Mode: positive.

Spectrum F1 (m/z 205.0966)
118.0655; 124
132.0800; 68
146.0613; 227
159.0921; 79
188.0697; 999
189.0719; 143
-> Level 2: Tryptophan | C11H12N2O2 | [M+H]+ | NC(Cc1c[nH]c2ccccc12)C(=O)O Could also be O=C(O)CNCc1c[nH]c2ccccc12. Elutes at 0.9 min.
Annotated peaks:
- 188.0697 = C11H10NO2+
- 159.0921 = C10H11N2+
- 132.0800 = C9H10N+
- 118.0655 = C8H8N+

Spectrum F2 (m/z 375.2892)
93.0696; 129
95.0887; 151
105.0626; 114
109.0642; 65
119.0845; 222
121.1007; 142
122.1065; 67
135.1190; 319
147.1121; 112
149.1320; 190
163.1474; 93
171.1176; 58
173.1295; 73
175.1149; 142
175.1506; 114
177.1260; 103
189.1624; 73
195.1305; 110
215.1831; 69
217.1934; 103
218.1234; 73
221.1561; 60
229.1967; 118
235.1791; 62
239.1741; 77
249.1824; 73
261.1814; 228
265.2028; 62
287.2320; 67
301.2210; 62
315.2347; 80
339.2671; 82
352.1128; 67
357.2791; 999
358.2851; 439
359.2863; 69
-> Composition C24H39O3+; not identified further. Likely class: Steroids and steroid derivatives. Possibly formed in the source. (p = 1.00). Elutes at 3.8 min.
Annotated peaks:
- 357.2791 = C24H37O2+
- 339.2671 = C24H35O+
- 217.1934 = C16H25+
- 189.1624 = C14H21+
- 177.1260 = C12H17O+
- 171.1176 = C13H15+
- 163.1474 = C12H19+
- 149.1320 = C11H17+
- 121.1007 = C9H13+
- 119.0845 = C9H11+
- 109.0642 = C7H9O+
- 93.0696 = C7H9+

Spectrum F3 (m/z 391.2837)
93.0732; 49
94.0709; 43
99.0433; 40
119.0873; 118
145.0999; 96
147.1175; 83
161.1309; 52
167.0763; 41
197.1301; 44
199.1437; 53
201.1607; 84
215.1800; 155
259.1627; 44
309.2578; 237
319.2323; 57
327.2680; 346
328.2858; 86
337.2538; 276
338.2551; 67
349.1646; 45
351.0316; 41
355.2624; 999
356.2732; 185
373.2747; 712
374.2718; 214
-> Composition C24H39O4+; not identified further. Likely class: Steroids and steroid derivatives. (p = 1.00). Elutes at 3.7 min.
Annotated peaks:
- 373.2747 = C24H37O3+
- 355.2624 = C24H35O2+
- 337.2538 = C24H33O+
- 327.2680 = C23H35O+
- 309.2578 = C23H33+
- 215.1800 = C16H23+
- 161.1309 = C12H17+
- 147.1175 = C11H15+
- 145.0999 = C11H13+
- 99.0433 = C5H7O2+

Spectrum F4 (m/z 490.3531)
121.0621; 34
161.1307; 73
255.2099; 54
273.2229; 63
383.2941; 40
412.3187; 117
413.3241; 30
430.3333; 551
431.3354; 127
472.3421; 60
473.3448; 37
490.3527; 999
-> C29H48NO5+; most likely C29H47NO5 as [M+H]+. No structure assigned. (p = 0.90). Elutes at 3.1 min.
Structure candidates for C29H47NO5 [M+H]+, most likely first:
- 15% CC(=O)OC1CC(CO)CNC12OC1CC3C4CCC5CC(O)CCC5(C)C4CCC3(C)C1C2C (in silico)
- 3% CC(=O)OC1CCC2(C)C(CCC3C2CCC2(C)C3CC3OC4(NCC(CO)CC4O)C(C)C32)C1 (in silico)
- 82% not listed
Annotated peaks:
- 490.3527 = precursor
- 472.3421 = C29H46NO4+
- 430.3333 = C27H44NO3+
- 412.3187 = C27H42NO2+
- 383.2941 = C26H39O2+
- 255.2099 = C19H27+

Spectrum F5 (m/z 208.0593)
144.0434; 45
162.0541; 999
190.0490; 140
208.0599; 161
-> C10H10NO4+; most likely C10H9NO4 as [M+H]+. No structure assigned. (p = 0.96). Elutes at 1.5 min.
Structure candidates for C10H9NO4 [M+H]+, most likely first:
- 8% 2-(6-hydroxy-2-oxo-1,3-dihydroindol-3-yl)acetic acid, O=C(O)CC1C(=O)Nc2cc(O)ccc21
- 7% 2-(7-hydroxy-2-oxo-1,3-dihydroindol-3-yl)acetic acid, O=C(O)CC1C(=O)Nc2c(O)cccc21
- 5% 2-(5-hydroxy-2-oxo-1,3-dihydroindol-3-yl)acetic acid, O=C(O)CC1C(=O)Nc2ccc(O)cc21 (in silico)
- 80% not listed
Annotated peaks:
- 208.0599 = precursor
- 190.0490 = C10H8NO3+
- 162.0541 = C9H8NO2+
- 144.0434 = C9H6NO+

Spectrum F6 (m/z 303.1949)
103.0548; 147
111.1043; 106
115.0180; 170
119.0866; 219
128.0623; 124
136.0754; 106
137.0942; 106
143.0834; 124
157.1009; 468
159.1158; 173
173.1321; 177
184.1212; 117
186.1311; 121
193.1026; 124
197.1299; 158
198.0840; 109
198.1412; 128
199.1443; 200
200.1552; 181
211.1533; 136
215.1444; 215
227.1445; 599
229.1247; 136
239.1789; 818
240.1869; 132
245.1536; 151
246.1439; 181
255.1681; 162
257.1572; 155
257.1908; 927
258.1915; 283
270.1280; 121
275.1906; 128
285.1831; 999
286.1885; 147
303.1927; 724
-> Composition C19H27O3+; not identified further. (p = 0.99). Elutes at 3.0 min.
Structure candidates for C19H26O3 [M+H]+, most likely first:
- 10% CC12CCCC3(COC1=O)C1CCC4CC1(CCC23)CC4=O
- 90% not listed
Annotated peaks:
- 303.1927 = precursor
- 285.1831 = C19H25O2+
- 257.1908 = C18H25O+
- 245.1536 = C16H21O2+
- 240.1869 = C18H24+•
- 239.1789 = C18H23+
- 200.1552 = C15H20+•
- 198.1412 = C15H18+•
- 173.1321 = C13H17+
- 159.1158 = C12H15+
- 157.1009 = C12H13+
- 128.0623 = C10H8+•
- 103.0548 = C8H7+

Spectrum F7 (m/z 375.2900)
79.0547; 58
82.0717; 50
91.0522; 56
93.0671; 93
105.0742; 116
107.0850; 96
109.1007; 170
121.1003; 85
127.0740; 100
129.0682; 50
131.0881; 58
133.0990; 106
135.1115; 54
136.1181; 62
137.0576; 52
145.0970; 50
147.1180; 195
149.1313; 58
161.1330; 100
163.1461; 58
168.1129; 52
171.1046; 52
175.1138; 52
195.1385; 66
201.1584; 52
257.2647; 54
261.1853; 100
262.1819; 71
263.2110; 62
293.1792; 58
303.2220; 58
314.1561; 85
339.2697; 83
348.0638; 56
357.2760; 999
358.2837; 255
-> Composition C24H39O3+; not identified further. Likely class: Steroids and steroid derivatives. Possibly formed in the source. (p = 1.00). Elutes at 3.8 min.
Annotated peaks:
- 358.2837 = C24H38O2+•
- 357.2760 = C24H37O2+
- 339.2697 = C24H35O+
- 261.1853 = C17H25O2+
- 195.1385 = C12H19O2+
- 161.1330 = C12H17+
- 149.1313 = C11H17+
- 127.0740 = C7H11O2+
- 121.1003 = C9H13+
- 109.1007 = C8H13+
- 107.0850 = C8H11+
- 79.0547 = C6H7+

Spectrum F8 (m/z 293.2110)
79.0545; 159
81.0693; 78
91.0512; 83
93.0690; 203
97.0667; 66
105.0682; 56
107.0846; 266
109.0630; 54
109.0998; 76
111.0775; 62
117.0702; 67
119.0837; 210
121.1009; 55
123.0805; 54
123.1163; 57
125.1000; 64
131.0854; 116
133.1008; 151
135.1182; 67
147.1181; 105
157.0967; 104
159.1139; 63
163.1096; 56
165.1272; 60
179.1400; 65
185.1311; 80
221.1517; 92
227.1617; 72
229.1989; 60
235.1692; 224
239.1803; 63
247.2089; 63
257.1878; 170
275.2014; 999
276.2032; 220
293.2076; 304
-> Composition C18H29O3+; not identified further. (p = 1.00). Elutes at 4.5 min.
Annotated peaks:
- 293.2076 = precursor
- 275.2014 = C18H27O2+
- 257.1878 = C18H25O+
- 239.1803 = C18H23+
- 235.1692 = C15H23O2+
- 221.1517 = C14H21O2+
- 165.1272 = C11H17O+
- 133.1008 = C10H13+
- 131.0854 = C10H11+
- 123.1163 = C9H15+
- 123.0805 = C8H11O+
- 121.1009 = C9H13+
- 117.0702 = C9H9+
- 109.0998 = C8H13+
- 107.0846 = C8H11+
- 93.0690 = C7H9+
- 81.0693 = C6H9+
- 79.0545 = C6H7+

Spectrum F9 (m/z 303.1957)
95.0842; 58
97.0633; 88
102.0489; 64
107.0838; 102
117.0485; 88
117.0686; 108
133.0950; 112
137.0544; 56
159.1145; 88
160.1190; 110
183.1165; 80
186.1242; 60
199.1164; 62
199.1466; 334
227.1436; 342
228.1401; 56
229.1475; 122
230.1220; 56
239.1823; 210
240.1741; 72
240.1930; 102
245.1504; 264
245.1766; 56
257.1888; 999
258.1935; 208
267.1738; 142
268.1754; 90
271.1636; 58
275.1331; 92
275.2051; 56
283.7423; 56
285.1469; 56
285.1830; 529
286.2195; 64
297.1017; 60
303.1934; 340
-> Composition C19H27O3+; not identified further. (p = 1.00). Elutes at 2.9 min.
Annotated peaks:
- 303.1934 = precursor
- 285.1830 = C19H25O2+
- 267.1738 = C19H23O+
- 257.1888 = C18H25O+
- 227.1436 = C16H19O+
- 199.1466 = C15H19+
- 183.1165 = C14H15+
- 117.0686 = C9H9+
- 95.0842 = C7H11+

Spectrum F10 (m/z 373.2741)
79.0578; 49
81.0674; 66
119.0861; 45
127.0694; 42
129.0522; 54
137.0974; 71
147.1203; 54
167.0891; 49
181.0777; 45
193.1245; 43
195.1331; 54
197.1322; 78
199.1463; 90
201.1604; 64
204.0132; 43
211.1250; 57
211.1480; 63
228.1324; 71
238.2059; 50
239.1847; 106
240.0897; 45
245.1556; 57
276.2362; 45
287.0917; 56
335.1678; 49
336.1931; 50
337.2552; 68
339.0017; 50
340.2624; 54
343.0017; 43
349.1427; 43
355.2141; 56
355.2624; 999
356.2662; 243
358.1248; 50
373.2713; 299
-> Composition C24H37O3+; not identified further. Likely class: Steroids and steroid derivatives. (p = 1.00). Elutes at 3.5 min.
Annotated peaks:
- 373.2713 = precursor
- 355.2624 = C24H35O2+
- 211.1480 = C16H19+
- 199.1463 = C15H19+
- 197.1322 = C15H17+
- 119.0861 = C9H11+

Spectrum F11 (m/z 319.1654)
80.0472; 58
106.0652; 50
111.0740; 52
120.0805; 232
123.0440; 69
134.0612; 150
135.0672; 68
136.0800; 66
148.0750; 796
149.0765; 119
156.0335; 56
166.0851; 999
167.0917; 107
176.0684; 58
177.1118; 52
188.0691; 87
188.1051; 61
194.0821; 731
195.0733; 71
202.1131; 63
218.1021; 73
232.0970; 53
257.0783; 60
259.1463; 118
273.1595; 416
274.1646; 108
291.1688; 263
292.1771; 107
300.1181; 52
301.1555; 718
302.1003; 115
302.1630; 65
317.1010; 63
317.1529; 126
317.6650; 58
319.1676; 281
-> C17H23N2O4+; most likely C17H22N2O4 as [M+H]+. No structure assigned. (p = 0.92). Elutes at 2.8 min.
Annotated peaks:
- 319.1676 = precursor
- 301.1555 = C17H21N2O3+
- 291.1688 = C16H23N2O3+
- 273.1595 = C16H21N2O2+
- 232.0970 = C13H14NO3+
- 188.0691 = C11H10NO2+
- 166.0851 = C9H12NO2+
- 148.0750 = C9H10NO+
- 123.0440 = C7H7O2+
- 120.0805 = C8H10N+
- 106.0652 = C7H8N+

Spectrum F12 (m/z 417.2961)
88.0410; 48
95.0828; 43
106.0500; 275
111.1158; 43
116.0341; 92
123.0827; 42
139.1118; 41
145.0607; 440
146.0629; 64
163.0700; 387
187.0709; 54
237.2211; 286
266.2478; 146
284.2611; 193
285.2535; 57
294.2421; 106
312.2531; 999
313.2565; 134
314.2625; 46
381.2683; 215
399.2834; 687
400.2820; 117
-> C21H41N2O6+; most likely C21H40N2O6 as [M+H]+. No structure assigned. Likely class: Carboxylic acids and derivatives. (p = 0.97). Elutes at 4.5 min.
Structure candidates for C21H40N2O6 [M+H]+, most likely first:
- 20% CCCCCCCCCCCCCC(O)CC(=O)NCC(=O)NC(CO)C(=O)O (in silico)
- 4% CC(C)CCCCCCCCCCC(O)CC(=O)NCC(=O)NC(CO)C(=O)O (in silico)
- 76% not listed
Annotated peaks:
- 399.2834 = C21H39N2O5+
- 312.2531 = C18H34NO3+
- 294.2421 = C18H32NO2+
- 285.2535 = C16H33N2O2+
- 266.2478 = C17H32NO+
- 237.2211 = C16H29O+
- 187.0709 = C7H11N2O4+
- 163.0700 = C5H11N2O4+
- 145.0607 = C5H9N2O3+
- 139.1118 = C9H15O+
- 116.0341 = C4H6NO3+
- 111.1158 = C8H15+
- 106.0500 = C3H8NO3+

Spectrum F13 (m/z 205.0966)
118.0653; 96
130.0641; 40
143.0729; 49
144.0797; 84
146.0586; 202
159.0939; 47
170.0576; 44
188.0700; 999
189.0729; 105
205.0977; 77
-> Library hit: Tryptophan; C11H12N2O2; [M+H]+; NC(Cc1c[nH]c2ccccc12)C(=O)O. Alternative with the same formula: O=C(O)CNCc1c[nH]c2ccccc12. Elutes at 0.9 min.
Annotated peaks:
- 205.0977 = precursor
- 188.0700 = C11H10NO2+
- 146.0586 = C9H8NO+
- 144.0797 = C10H10N+
- 130.0641 = C9H8N+
- 118.0653 = C8H8N+

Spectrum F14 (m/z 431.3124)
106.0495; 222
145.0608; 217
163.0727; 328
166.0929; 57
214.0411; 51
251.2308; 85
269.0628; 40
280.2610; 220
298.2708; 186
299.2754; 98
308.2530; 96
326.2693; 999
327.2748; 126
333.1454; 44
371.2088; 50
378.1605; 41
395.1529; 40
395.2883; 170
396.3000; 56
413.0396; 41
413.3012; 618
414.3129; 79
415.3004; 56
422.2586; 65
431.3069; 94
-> C22H43N2O6+; most likely C22H42N2O6 as [M+H]+. No structure assigned. Likely class: Carboxylic acids and derivatives. (p = 0.95). Elutes at 4.8 min.
Structure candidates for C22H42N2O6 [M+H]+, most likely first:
- 46% N-3-hydroxy-13-methyl-hexadecanoyl glycyl-serine, CC(C)CCCCCCCCCCCC(O)CC(=O)NCC(=O)NC(CO)C(=O)O
- 4% CCCCCCCCCCCCCCC(O)CC(=O)NCC(=O)NC(CO)C(=O)O (in silico)
- 50% not listed
Annotated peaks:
- 431.3069 = precursor
- 413.3012 = C22H41N2O5+
- 395.2883 = C22H39N2O4+
- 326.2693 = C19H36NO3+
- 280.2610 = C18H34NO+
- 145.0608 = C5H9N2O3+
- 106.0495 = C3H8NO3+

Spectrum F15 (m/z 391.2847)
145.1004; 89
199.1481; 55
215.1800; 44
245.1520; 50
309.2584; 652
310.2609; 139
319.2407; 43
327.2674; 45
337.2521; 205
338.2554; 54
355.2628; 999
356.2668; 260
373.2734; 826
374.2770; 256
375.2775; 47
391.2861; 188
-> Level 2: 12-Ketolithocholic acid | C24H38O4 | [M+H]+ | CC(CCC(=O)O)C1CCC2C3CCC4CC(O)CCC4(C)C3CC(=O)C12C. Belongs to Lipids and lipid-like molecules / Steroids and steroid derivatives. Elutes at 3.9 min.
Annotated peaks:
- 391.2861 = precursor
- 373.2734 = C24H37O3+
- 355.2628 = C24H35O2+
- 337.2521 = C24H33O+
- 327.2674 = C23H35O+
- 319.2407 = C24H31+
- 309.2584 = C23H33+
- 245.1520 = C16H21O2+
- 215.1800 = C16H23+
- 199.1481 = C15H19+
- 145.1004 = C11H13+

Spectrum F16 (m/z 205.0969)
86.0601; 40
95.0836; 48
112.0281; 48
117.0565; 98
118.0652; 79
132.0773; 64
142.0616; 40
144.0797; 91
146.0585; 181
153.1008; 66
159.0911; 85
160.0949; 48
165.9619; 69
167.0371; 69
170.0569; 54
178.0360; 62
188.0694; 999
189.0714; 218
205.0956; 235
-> Tryptophan, NC(Cc1c[nH]c2ccccc12)C(=O)O; C11H12N2O2, [M+H]+. No standard was run. Likely class: Indoles and derivatives. (p = 0.90). Elutes at 0.9 min.
Structure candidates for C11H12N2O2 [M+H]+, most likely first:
- 90% Tryptophan, NC(Cc1c[nH]c2ccccc12)C(=O)O
- 10% not listed
Annotated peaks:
- 205.0956 = precursor
- 188.0694 = C11H10NO2+
- 159.0911 = C10H11N2+ tryptophan immonium
- 144.0797 = C10H10N+
- 118.0652 = C8H8N+ (*c1c[nH]c2ccccc12)
- 86.0601 = C4H8NO+

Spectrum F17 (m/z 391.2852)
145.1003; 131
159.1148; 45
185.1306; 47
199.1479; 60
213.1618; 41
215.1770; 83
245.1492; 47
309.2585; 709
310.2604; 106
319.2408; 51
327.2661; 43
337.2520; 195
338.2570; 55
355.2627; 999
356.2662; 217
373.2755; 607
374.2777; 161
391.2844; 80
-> [M+H]+ of 12-Ketolithocholic acid (C24H38O4); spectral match. CC(CCC(=O)O)C1CCC2C3CCC4CC(O)CCC4(C)C3CC(=O)C12C. Elutes at 3.9 min.
Annotated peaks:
- 391.2844 = precursor
- 355.2627 = C24H35O2+
- 337.2520 = C24H33O+
- 327.2661 = C23H35O+
- 319.2408 = C24H31+
- 309.2585 = C23H33+
- 213.1618 = C16H21+
- 199.1479 = C15H19+
- 145.1003 = C11H13+

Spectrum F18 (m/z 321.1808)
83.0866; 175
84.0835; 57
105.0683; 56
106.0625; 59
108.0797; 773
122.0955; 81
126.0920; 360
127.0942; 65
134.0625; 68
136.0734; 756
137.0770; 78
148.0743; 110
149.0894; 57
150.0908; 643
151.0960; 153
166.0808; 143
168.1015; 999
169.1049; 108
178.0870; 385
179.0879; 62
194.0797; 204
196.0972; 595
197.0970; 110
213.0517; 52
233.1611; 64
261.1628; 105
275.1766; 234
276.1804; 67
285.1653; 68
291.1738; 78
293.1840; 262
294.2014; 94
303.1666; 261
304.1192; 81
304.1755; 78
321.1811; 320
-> Best ion formula, uncertain: C17H25N2O4+. (p = 0.56). Elutes at 2.8 min.
Annotated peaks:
- 321.1811 = precursor
- 293.1840 = C16H25N2O3+
- 275.1766 = C16H23N2O2+
- 196.0972 = C10H14NO3+
- 194.0797 = C10H12NO3+
- 178.0870 = C10H12NO2+
- 168.1015 = C9H14NO2+
- 150.0908 = C9H12NO+
- 148.0743 = C9H10NO+
- 126.0920 = C7H12NO+
- 122.0955 = C8H12N+
- 108.0797 = C7H10N+
